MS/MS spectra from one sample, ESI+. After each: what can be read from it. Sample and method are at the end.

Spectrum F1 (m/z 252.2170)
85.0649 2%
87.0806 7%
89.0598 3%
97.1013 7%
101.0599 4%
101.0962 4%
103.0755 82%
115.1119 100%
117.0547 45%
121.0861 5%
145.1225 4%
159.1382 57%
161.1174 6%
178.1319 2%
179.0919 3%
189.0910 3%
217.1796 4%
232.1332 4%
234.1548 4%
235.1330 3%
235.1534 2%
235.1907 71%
Likely formula C12H26O4 ([M+NH4]+, ion C12H30NO4+). Confidence 0.98. Retention time: 6.9 min.
Fragment ions: 235.1907 C12H27O4+ | 159.1382 C9H19O2+ | 121.0861 C5H13O3+ | 117.0547 C5H9O3+ | 115.1119 C7H15O+ | 103.0755 C5H11O2+ | 101.0962 C6H13O+ | 97.1013 C7H13+ | 87.0806 C5H11O+

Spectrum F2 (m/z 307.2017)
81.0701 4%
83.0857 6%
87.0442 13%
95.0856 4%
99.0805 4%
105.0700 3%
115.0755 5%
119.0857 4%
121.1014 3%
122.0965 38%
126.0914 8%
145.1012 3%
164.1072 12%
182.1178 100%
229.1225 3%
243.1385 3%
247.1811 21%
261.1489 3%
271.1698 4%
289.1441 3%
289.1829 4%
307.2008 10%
Ion formula C17H27N2O3+; adduct and structure open. This ion alone may not settle the call. Confidence 0.92. Retention time: 6.9 min.
Fragment ions: 307.2008 precursor | 247.1811 C15H23N2O+ | 182.1178 C10H16NO2+ | 164.1072 C10H14NO+ | 126.0914 C7H12NO+ | 122.0965 C8H12N+ | 115.0755 C6H11O2+ | 87.0442 C4H7O2+ | 83.0857 C6H11+ | 81.0701 C6H9+

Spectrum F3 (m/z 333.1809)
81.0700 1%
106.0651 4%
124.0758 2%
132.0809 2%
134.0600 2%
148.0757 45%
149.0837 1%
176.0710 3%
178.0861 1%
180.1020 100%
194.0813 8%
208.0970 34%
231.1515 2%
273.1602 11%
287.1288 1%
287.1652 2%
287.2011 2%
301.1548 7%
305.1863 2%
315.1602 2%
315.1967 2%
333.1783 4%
Likely formula C18H24N2O4 ([M+H]+, ion C18H25N2O4+). Confidence 0.96. Retention time: 7.0 min.
Fragment ions: 333.1783 precursor | 301.1548 C17H21N2O3+ | 273.1602 C16H21N2O2+ | 208.0970 C11H14NO3+ | 194.0813 C10H12NO3+ | 180.1020 C10H14NO2+ | 148.0757 C9H10NO+ | 106.0651 C7H8N+

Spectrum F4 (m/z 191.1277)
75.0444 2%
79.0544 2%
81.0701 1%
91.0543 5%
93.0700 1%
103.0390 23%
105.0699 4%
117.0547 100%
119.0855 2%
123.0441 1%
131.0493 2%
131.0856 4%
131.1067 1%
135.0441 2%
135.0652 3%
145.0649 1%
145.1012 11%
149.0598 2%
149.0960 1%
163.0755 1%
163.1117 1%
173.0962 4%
Likely formula C9H18O4 ([M+H]+, ion C9H19O4+). Confidence 0.93. Retention time: 7.0 min.
Fragment ions: 117.0547 C5H9O3+ | 105.0699 C8H9+ | 103.0390 C4H7O3+ | 91.0543 C7H7+

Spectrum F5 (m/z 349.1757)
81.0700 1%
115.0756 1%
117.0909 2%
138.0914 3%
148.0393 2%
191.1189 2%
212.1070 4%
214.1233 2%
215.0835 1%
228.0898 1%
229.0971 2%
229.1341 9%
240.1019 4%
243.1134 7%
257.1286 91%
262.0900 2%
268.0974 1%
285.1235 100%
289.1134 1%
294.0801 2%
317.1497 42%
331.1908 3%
Likely formula C18H24N2O5 ([M+H]+, ion C18H25N2O5+). Confidence 0.92. Retention time: 7.0 min.
Fragment ions: 317.1497 C17H21N2O4+ | 285.1235 C16H17N2O3+ | 257.1286 C15H17N2O2+ | 243.1134 C14H15N2O2+ | 229.1341 C14H17N2O+ | 212.1070 C14H14NO+

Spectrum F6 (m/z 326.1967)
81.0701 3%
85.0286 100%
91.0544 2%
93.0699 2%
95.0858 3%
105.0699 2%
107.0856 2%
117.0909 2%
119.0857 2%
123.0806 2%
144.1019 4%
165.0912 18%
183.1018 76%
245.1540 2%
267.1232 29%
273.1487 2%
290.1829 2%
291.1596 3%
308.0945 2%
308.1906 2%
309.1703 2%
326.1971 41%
[M+H]+ of CAR 10:3;O, C17H27NO5 (rule-based lipid annotation). Retention time: 7.1 min.
Fragment ions: 326.1971 precursor | 267.1232 C14H19O5+ | 183.1018 C10H15O3+ | 165.0912 C10H13O2+ | 85.0286 C4H5O2+

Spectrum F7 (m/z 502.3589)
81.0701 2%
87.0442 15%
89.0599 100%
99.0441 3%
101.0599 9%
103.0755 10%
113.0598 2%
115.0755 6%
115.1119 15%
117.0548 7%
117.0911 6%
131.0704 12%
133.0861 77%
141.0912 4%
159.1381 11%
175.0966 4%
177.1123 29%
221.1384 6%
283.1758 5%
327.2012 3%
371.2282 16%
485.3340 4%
Likely formula C23H48O10 ([M+NH4]+, ion C23H52NO10+). Confidence 0.96. Retention time: 7.2 min.
Ranked candidates for C23H48O10 [M+NH4]+: CCCCCOCCOCCOCCOCCOCCOCCOCCOCCOCCO 34% | CC(C)CCOCCOCCOCCOCCOCCOCCOCCOCCOCCO 15% | CCC(C)COCCOCCOCCOCCOCCOCCOCCOCCOCCO 11% | other 40%
Fragment ions: 485.3340 C23H49O10+ | 371.2282 C16H35O9+ | 283.1758 C12H27O7+ | 221.1384 C10H21O5+ | 177.1123 C8H17O4+ | 175.0966 C8H15O4+ | 159.1381 C9H19O2+ | 131.0704 C6H11O3+ | 117.0911 C6H13O2+ | 117.0548 C5H9O3+ | 115.1119 C7H15O+ | 115.0755 C6H11O2+ | 103.0755 C5H11O2+ | 101.0599 C5H9O2+ | 89.0599 C4H9O2+ | 87.0442 C4H7O2+

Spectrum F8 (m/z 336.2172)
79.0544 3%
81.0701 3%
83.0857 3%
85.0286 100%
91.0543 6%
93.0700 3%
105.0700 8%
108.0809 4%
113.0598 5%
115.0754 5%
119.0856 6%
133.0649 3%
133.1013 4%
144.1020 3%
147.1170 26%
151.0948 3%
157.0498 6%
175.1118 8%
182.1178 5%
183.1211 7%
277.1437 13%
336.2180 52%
Ion formula C19H30NO4+; adduct and structure open. Confidence 1.00. Retention time: 7.2 min.
Fragment ions: 336.2180 precursor | 277.1437 C16H21O4+ | 182.1178 C10H16NO2+ | 175.1118 C12H15O+ | 157.0498 C7H9O4+ | 147.1170 C11H15+ | 119.0856 C9H11+ | 115.0754 C6H11O2+ | 113.0598 C6H9O2+ | 105.0700 C8H9+ | 91.0543 C7H7+ | 85.0286 C4H5O2+

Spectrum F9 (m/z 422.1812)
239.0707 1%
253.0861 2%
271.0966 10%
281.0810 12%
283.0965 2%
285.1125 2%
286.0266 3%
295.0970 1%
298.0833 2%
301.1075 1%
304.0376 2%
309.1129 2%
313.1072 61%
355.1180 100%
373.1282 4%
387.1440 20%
Likely formula C21H24O8 ([M+NH4]+, ion C21H28NO8+). Confidence 0.98. Retention time: 7.3 min.
Fragment ions: 387.1440 C21H23O7+ | 355.1180 C20H19O6+ | 313.1072 C18H17O5+ | 271.0966 C16H15O4+

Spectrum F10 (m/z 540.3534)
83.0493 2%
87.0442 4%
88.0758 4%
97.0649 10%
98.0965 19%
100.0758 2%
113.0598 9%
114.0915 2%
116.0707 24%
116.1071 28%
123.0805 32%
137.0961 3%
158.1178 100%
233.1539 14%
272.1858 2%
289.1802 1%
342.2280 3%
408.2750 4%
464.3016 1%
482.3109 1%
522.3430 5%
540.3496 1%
Likely formula C29H49NO8 ([M+H]+, ion C29H50NO8+). Likely class: Organooxygen compounds. Confidence 0.87. Retention time: 7.3 min.
Ranked candidates: Erythralosamine, CCC1OC(=O)C(C)C(O)C(C)C(OC2OC(C)CC(N(C)C)C2O)C2(C)CC(C)C3(OC1(C)C=C3C)O2 as [M+H]+ 23% | CCC1OC(=O)C(C)C(=O)C(C)C(OC2OC(C)CC(N(C)C)C2O)C(C)CC(C)C(=O)C(C)=CC1(C)O as [M+H]+ 12% | CCC(O)C(C)(O)C1OC(=O)C(C)C(O)C(C)C(OC2OC(C)CC(N(C)C)C2O)C2(C)CC(C)=C(O2)C1C as [M+H-H2O]+ 7% | other 58%
Fragment ions: 540.3496 precursor | 522.3430 C29H48NO7+ | 233.1539 C15H21O2+ | 158.1178 C8H16NO2+ | 123.0805 C8H11O+ | 116.1071 C6H14NO+ | 116.0707 C5H10NO2+ | 113.0598 C6H9O2+ | 98.0965 C6H12N+ | 97.0649 C6H9O+ | 87.0442 C4H7O2+

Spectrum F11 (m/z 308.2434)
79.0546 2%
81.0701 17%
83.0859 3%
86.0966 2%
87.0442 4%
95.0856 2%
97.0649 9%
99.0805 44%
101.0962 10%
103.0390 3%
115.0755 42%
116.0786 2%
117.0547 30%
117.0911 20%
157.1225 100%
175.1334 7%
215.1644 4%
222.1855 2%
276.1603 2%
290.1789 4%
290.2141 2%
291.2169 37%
Likely formula C15H30O5 ([M+NH4]+, ion C15H34NO5+). Confidence 0.90. Retention time: 7.3 min.
Fragment ions: 291.2169 C15H31O5+ | 175.1334 C9H19O3+ | 157.1225 C9H17O2+ | 117.0911 C6H13O2+ | 117.0547 C5H9O3+ | 115.0755 C6H11O2+ | 101.0962 C6H13O+ | 99.0805 C6H11O+ | 97.0649 C6H9O+ | 81.0701 C6H9+

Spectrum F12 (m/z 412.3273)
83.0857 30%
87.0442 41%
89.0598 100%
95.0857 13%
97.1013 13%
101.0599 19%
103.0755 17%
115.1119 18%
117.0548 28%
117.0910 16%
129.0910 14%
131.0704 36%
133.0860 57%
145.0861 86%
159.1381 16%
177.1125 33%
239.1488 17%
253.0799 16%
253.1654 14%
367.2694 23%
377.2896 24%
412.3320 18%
Likely formula C20H42O7 ([M+NH4]+, ion C20H46NO7+). Confidence 0.91. Retention time: 7.4 min.
Fragment ions: 412.3320 precursor | 377.2896 C20H41O6+ | 367.2694 C18H39O7+ | 253.1654 C11H25O6+ | 239.1488 C10H23O6+ | 177.1125 C8H17O4+ | 159.1381 C9H19O2+ | 145.0861 C7H13O3+ | 131.0704 C6H11O3+ | 129.0910 C7H13O2+ | 117.0910 C6H13O2+ | 117.0548 C5H9O3+ | 115.1119 C7H15O+ | 103.0755 C5H11O2+ | 101.0599 C5H9O2+ | 97.1013 C7H13+ | 95.0857 C7H11+ | 89.0598 C4H9O2+ | 87.0442 C4H7O2+ | 83.0857 C6H11+

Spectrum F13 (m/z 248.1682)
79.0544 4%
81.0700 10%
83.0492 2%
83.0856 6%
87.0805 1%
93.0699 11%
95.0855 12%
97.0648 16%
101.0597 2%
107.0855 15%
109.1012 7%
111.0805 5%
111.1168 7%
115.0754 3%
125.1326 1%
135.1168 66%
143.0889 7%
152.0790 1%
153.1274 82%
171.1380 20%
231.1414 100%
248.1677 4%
Ion formula C12H26NO2S+; adduct and structure open. Confidence 0.98. Retention time: 7.4 min.
Fragment ions: 248.1677 precursor | 231.1414 C12H23O2S+ | 171.1380 C10H19O2+ | 153.1274 C10H17O+ | 143.0889 C8H15S+ | 135.1168 C10H15+ | 111.1168 C8H15+ | 111.0805 C7H11O+ | 109.1012 C8H13+ | 107.0855 C8H11+ | 97.0648 C6H9O+ | 95.0855 C7H11+ | 93.0699 C7H9+ | 83.0856 C6H11+ | 81.0700 C6H9+

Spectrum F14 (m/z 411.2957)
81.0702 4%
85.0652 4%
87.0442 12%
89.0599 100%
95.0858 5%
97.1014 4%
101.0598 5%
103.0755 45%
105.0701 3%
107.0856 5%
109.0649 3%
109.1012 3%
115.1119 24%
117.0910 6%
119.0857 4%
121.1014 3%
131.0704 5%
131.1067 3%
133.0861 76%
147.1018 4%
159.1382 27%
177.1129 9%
Likely formula C20H42O8 ([M+H]+, ion C20H43O8+). Confidence 0.96. Retention time: 7.5 min.
Fragment ions: 177.1129 C8H17O4+ | 159.1382 C9H19O2+ | 147.1018 C7H15O3+ | 131.0704 C6H11O3+ | 117.0910 C6H13O2+ | 115.1119 C7H15O+ | 107.0856 C8H11+ | 103.0755 C5H11O2+ | 101.0598 C5H9O2+ | 95.0858 C7H11+ | 89.0599 C4H9O2+ | 87.0442 C4H7O2+ | 85.0652 C5H9O+ | 81.0702 C6H9+

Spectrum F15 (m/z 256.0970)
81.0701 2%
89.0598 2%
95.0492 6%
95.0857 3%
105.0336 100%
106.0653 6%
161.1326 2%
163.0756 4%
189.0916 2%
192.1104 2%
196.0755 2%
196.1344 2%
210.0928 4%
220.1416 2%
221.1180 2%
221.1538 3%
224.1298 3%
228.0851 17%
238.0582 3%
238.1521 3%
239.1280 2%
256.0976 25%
Ion formula C15H14NO3+; adduct and structure open. Confidence 1.00. Retention time: 7.5 min.
Fragment ions: 256.0976 precursor | 106.0653 C7H8N+ | 105.0336 C7H5O+ | 95.0492 C6H7O+

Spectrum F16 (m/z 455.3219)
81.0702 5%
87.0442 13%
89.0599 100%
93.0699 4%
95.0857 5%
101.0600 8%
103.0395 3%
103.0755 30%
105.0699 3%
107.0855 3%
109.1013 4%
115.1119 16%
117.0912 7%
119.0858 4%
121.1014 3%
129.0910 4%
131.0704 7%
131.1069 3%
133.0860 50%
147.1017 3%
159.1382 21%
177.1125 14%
Ion formula C22H47O9+; adduct and structure open. Likely class: Organooxygen compounds. Confidence 1.00. Retention time: 7.6 min.
Fragment ions: 177.1125 C8H17O4+ | 159.1382 C9H19O2+ | 131.0704 C6H11O3+ | 119.0858 C9H11+ | 117.0912 C6H13O2+ | 115.1119 C7H15O+ | 109.1013 C8H13+ | 103.0755 C5H11O2+ | 101.0600 C5H9O2+ | 95.0857 C7H11+ | 89.0599 C4H9O2+ | 87.0442 C4H7O2+ | 81.0702 C6H9+

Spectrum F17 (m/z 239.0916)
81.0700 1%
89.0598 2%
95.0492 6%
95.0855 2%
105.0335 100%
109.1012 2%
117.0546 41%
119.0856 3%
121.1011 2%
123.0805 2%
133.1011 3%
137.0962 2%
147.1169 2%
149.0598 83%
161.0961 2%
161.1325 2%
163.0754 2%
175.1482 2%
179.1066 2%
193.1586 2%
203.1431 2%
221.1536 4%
Likely formula C12H14O5 ([M+H]+, ion C12H15O5+). Likely class: Benzene and substituted derivatives. Confidence 0.99. Retention time: 7.6 min.
Fragment ions: 149.0598 C9H9O2+ | 117.0546 C5H9O3+ | 105.0335 C7H5O+ | 95.0492 C6H7O+

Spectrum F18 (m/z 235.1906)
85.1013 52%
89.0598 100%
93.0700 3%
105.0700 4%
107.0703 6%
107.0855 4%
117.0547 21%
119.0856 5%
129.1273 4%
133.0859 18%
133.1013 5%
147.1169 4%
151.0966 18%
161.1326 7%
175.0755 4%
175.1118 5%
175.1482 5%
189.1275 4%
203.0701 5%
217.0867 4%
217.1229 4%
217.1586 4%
Likely formula C12H26O4 ([M+H]+, ion C12H27O4+). Confidence 0.99. Retention time: 7.6 min.
Ranked candidates for C12H26O4 [M+H]+: 2-[2-(2-hexoxyethoxy)ethoxy]ethanol, CCCCCCOCCOCCOCCO 24% | other 76%
Fragment ions: 151.0966 C6H15O4+ | 119.0856 C9H11+ | 117.0547 C5H9O3+ | 107.0703 C4H11O3+ | 105.0700 C8H9+ | 89.0598 C4H9O2+ | 85.1013 C6H13+

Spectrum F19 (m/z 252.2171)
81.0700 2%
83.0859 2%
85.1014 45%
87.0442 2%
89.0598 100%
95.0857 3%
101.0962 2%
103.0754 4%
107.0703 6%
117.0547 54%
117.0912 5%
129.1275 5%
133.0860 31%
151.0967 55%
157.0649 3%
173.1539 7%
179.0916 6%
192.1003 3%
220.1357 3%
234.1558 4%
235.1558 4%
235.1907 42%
Likely formula C12H26O4 ([M+NH4]+, ion C12H30NO4+). Confidence 0.95. Retention time: 7.6 min.
Ranked candidates for C12H26O4 [M+NH4]+: 2-[2-(2-hexoxyethoxy)ethoxy]ethanol, CCCCCCOCCOCCOCCO 30% | 2-[2-[2-(4-methylpentoxy)ethoxy]ethoxy]ethanol, CC(C)CCCOCCOCCOCCO 4% | other 66%
Fragment ions: 235.1907 C12H27O4+ | 173.1539 C10H21O2+ | 151.0967 C6H15O4+ | 129.1275 C8H17O+ | 117.0912 C6H13O2+ | 117.0547 C5H9O3+ | 107.0703 C4H11O3+ | 103.0754 C5H11O2+ | 89.0598 C4H9O2+ | 85.1014 C6H13+

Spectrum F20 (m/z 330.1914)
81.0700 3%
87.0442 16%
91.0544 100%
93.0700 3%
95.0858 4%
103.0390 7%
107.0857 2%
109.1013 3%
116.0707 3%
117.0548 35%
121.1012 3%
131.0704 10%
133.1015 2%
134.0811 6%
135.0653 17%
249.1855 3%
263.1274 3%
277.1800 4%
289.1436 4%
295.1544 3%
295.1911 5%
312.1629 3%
Likely formula C16H24O6 ([M+NH4]+, ion C16H28NO6+). Confidence 0.95. Retention time: 7.6 min.
Ranked candidates for C16H24O6 [M+NH4]+: methyl 2-[2-[2-(2-phenylmethoxyethoxy)ethoxy]ethoxy]acetate, COC(=O)COCCOCCOCCOCc1ccccc1 22% | 3-[2-[2-(2-phenylmethoxyethoxy)ethoxy]ethoxy]propanoic acid, O=C(O)CCOCCOCCOCCOCc1ccccc1 11% | benzyl 3-[2-[2-(2-hydroxyethoxy)ethoxy]ethoxy]propanoate, O=C(CCOCCOCCOCCO)OCc1ccccc1 7% | other 60%
Fragment ions: 135.0653 C5H11O4+ | 131.0704 C6H11O3+ | 117.0548 C5H9O3+ | 103.0390 C4H7O3+ | 91.0544 C7H7+ | 87.0442 C4H7O2+

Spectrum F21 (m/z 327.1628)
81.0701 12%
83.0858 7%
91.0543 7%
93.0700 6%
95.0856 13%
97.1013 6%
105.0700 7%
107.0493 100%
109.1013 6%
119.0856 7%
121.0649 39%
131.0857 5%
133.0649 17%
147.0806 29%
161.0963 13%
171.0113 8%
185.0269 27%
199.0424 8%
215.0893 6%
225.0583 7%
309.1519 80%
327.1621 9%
Tentative composition C17H27O4S+. Confidence 0.76. Retention time: 7.7 min.
Fragment ions: 327.1621 precursor | 309.1519 C17H25O3S+ | 225.0583 C11H13O3S+ | 215.0893 C14H15S+ | 199.0424 C9H11O3S+ | 185.0269 C8H9O3S+ | 171.0113 C7H7O3S+ | 161.0963 C11H13O+ | 147.0806 C10H11O+ | 133.0649 C9H9O+ | 131.0857 C10H11+ | 121.0649 C8H9O+ | 119.0856 C9H11+ | 109.1013 C8H13+ | 107.0493 C7H7O+ | 105.0700 C8H9+ | 97.1013 C7H13+ | 95.0856 C7H11+ | 93.0700 C7H9+ | 91.0543 C7H7+ | 83.0858 C6H11+ | 81.0701 C6H9+

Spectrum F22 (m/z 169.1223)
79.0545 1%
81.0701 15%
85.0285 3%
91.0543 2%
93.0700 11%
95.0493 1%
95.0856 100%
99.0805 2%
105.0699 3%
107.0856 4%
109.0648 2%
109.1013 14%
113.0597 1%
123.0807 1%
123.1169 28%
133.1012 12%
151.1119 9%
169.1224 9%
Likely formula C10H16O2 ([M+H]+, ion C10H17O2+). Confidence 0.99. Retention time: 7.7 min.
Ranked candidates for C10H16O2 [M+H]+: 3,6-dimethyl-octahydro-1-benzofuran-2-one, CC1CCC2C(C1)OC(=O)C2C 25% | Iridomyrmecin, CC1CCC2C(C)C(=O)OCC12 13% | 2-[(1R)-4-methylcyclohex-3-en-1-yl]propanoic acid, CC1=CCC(C(C)C(=O)O)CC1 3% | CC(C)=CCC1CC(C)C(=O)O1 (in silico) 3% | other 56%
Fragment ions: 169.1224 precursor | 151.1119 C10H15O+ | 123.1169 C9H15+ | 109.1013 C8H13+ | 107.0856 C8H11+ | 95.0856 C7H11+ | 93.0700 C7H9+ | 81.0701 C6H9+

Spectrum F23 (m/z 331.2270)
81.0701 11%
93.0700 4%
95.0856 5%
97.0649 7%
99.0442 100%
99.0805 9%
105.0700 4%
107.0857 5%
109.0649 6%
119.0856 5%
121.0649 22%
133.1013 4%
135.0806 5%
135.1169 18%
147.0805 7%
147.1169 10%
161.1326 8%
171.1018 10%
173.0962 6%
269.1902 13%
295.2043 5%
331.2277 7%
Ion formula C21H31O3+; adduct and structure open. Confidence 1.00. Retention time: 7.7 min.
Fragment ions: 331.2277 precursor | 269.1902 C19H25O+ | 173.0962 C12H13O+ | 171.1018 C9H15O3+ | 161.1326 C12H17+ | 147.1169 C11H15+ | 147.0805 C10H11O+ | 135.1169 C10H15+ | 135.0806 C9H11O+ | 121.0649 C8H9O+ | 119.0856 C9H11+ | 109.0649 C7H9O+ | 107.0857 C8H11+ | 105.0700 C8H9+ | 99.0805 C6H11O+ | 99.0442 C5H7O2+ | 97.0649 C6H9O+ | 95.0856 C7H11+ | 93.0700 C7H9+ | 81.0701 C6H9+

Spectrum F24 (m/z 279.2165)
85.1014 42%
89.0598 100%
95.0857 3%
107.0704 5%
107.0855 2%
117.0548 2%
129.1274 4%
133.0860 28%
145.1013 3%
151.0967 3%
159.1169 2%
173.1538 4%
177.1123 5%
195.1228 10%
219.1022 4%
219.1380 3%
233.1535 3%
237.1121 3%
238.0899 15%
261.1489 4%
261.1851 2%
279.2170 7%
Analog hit: Tetraethyleneglycol monobutyl ether | CCCCOCCOCCOCCOCCO | [M+H]+ | delta +28.0313 | +C2H4. So [M+H]+ of C14H30O5. The scaffold is a hypothesis. Retention time: 7.7 min.
Fragment ions: 279.2170 precursor | 195.1228 C8H19O5+ | 177.1123 C8H17O4+ | 173.1538 C10H21O2+ | 151.0967 C6H15O4+ | 129.1274 C8H17O+ | 107.0704 C4H11O3+ | 89.0598 C4H9O2+ | 85.1014 C6H13+

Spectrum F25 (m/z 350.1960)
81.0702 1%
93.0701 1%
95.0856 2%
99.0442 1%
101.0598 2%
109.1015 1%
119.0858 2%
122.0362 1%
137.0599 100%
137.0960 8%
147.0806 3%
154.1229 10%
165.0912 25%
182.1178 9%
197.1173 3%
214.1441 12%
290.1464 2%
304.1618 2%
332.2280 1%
Likely formula C19H27NO5 ([M+H]+, ion C19H28NO5+). Confidence 0.95. Retention time: 7.8 min.
Ranked candidates for C19H27NO5 [M+H]+: COC(=O)C(C)C=CCCCCC(=O)NCc1ccc(O)c(OC)c1 (in silico) 8% | COC(=O)CCCCCCC=CC(=O)NCc1ccc(O)c(OC)c1 (in silico) 3% | other 89%
Fragment ions: 214.1441 C11H20NO3+ | 182.1178 C10H16NO2+ | 165.0912 C10H13O2+ | 154.1229 C9H16NO+ | 137.0960 C9H13O+ | 137.0599 C8H9O2+

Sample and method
Source given for the study: environmental samples
Mass spectrometer: Q Exactive
Preparation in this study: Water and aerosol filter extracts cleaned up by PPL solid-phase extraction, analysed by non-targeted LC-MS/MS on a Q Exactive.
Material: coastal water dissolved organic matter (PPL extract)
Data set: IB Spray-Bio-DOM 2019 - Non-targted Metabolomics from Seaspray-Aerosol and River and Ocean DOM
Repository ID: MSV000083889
